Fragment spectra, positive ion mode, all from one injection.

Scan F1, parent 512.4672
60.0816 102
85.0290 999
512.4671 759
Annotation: Level 3: CAR 24:0 | C31H61NO4 | [M+H]+. tR 13.7 min.
Assigned peaks: 60.0816: C3H10N+ | 85.0290: C4H5O2+ | 512.4671: precursor

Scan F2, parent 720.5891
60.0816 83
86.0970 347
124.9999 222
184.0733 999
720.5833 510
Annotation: Lipid: PC O-32:0 (C40H82NO7P, [M+H]+). tR 13.5 min.
Assigned peaks: 60.0816: C3H10N+ | 86.0970: C5H12N+ | 124.9999: C2H6O4P+ | 184.0733: C5H15NO4P+

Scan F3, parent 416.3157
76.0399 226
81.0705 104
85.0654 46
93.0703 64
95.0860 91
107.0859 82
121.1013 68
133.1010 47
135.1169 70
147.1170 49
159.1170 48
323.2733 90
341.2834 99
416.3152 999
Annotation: The ion is C26H42NO3+. Estimated probability 1.00. tR 10.0 min.
Assigned peaks: 76.0399: C2H6NO2+ | 81.0705: C6H9+ | 85.0654: C5H9O+ | 93.0703: C7H9+ | 95.0860: C7H11+ | 107.0859: C8H11+ | 121.1013: C9H13+ | 133.1010: C10H13+ | 135.1169: C10H15+ | 147.1170: C11H15+ | 159.1170: C12H15+ | 416.3152: precursor

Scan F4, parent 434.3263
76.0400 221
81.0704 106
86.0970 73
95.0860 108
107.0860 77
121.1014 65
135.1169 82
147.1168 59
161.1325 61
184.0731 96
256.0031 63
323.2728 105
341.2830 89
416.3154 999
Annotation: [M+H]+ of Glycolithocholic acid (C26H43NO4); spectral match. CC(CCC(=O)NCC(=O)O)C1CCC2C3CCC4CC(O)CCC4(C)C3CCC12C. tR 10.0 min.
Assigned peaks: 76.0400: C2H6NO2+ | 81.0704: C6H9+ | 95.0860: C7H11+ | 107.0860: C8H11+ | 121.1014: C9H13+ | 135.1169: C10H15+ | 147.1168: C11H15+ | 161.1325: C12H17+

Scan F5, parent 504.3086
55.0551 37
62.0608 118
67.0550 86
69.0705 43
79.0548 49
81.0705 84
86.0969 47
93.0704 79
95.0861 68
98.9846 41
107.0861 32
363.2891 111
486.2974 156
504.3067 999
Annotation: LPE 20:3, C25H46NO7P, [M+H]+; lysophosphatidylethanolamine by its class-specific fragments. tR 10.8 min.
Assigned peaks: 55.0551: C4H7+ | 62.0608: C2H8NO+ | 67.0550: C5H7+ | 69.0705: C5H9+ | 79.0548: C6H7+ | 81.0705: C6H9+ | 93.0704: C7H9+ | 95.0861: C7H11+ | 98.9846: H4O4P+ | 107.0861: C8H11+ | 504.3067: precursor

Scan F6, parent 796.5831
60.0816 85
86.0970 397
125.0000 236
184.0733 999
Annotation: The ion is C45H83NO8P+. Estimated probability 0.94. tR 14.5 min.
Assigned peaks: 60.0816: C3H10N+ | 86.0970: C5H12N+ | 125.0000: C2H6O4P+ | 184.0733: C5H15NO4P+

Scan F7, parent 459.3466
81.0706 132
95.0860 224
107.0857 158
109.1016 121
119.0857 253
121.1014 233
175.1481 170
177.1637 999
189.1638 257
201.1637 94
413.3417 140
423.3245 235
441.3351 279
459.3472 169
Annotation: C29H47O4+; most likely C29H46O4 as [M+H]+. No structure assigned. Estimated probability 0.93. tR 8.8 min.
Assigned peaks: 81.0706: C6H9+ | 95.0860: C7H11+ | 107.0857: C8H11+ | 109.1016: C8H13+ | 119.0857: C9H11+ | 121.1014: C9H13+ | 175.1481: C13H19+ | 177.1637: C13H21+ | 189.1638: C14H21+ | 201.1637: C15H21+ | 413.3417: C28H45O2+ (loss of CH2O2) | 459.3472: precursor

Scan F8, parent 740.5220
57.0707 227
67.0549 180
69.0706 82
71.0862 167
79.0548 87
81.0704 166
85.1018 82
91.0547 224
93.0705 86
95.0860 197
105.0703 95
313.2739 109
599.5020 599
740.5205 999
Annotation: Formula only (level 4): ion C41H75NO8P+; adduct uncertain. tR 14.9 min.
Assigned peaks: 57.0707: C4H9+ | 67.0549: C5H7+ | 69.0706: C5H9+ | 71.0862: C5H11+ | 79.0548: C6H7+ | 81.0704: C6H9+ | 85.1018: C6H13+ | 91.0547: C7H7+ | 93.0705: C7H9+ | 95.0860: C7H11+ | 105.0703: C8H9+ | 313.2739: C19H37O3+ | 740.5205: precursor

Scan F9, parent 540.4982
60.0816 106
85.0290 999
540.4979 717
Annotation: The ion is C33H66NO4+. Estimated probability 1.00. tR 14.0 min.
Assigned peaks: 60.0816: C3H10N+ | 85.0290: C4H5O2+ | 540.4979: precursor

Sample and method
Species: Homo sapiens
Study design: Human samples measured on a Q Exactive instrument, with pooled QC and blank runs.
Method: Q Exactive
Study: data grenoble-08-06-2020-blabla
